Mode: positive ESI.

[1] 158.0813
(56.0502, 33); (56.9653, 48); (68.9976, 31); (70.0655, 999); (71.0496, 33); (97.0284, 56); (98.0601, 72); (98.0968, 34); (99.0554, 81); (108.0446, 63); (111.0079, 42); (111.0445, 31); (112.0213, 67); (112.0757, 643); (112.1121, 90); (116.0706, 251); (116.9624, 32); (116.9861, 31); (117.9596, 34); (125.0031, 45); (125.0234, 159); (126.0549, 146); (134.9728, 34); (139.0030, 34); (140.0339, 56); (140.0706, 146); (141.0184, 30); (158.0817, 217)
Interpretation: Composition C7H12NO3+; not identified further. Retention 29 s.
Annotated peaks: 70.0655 C4H8N+; 97.0284 C5H5O2+; 98.0601 C5H8NO+; 108.0446 C6H6NO+; 112.0757 C6H10NO+; 116.0706 C5H10NO2+; 126.0549 C6H8NO2+; 140.0706 C7H10NO2+; 158.0817 precursor

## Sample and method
Source given for the study: C57BL/6N
Acquired on: Q Exactive
Study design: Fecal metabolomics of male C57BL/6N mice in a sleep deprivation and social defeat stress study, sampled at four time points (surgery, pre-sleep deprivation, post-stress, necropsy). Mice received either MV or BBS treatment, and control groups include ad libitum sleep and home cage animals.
Time: pre sleep deprivation
Latitude and longitude as deposited: 42.06 N, 87.67 W
Material: rodent bedding
Extract: methanol-water (1:1)
Method: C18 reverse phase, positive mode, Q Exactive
Project: ONR Primary - Stool
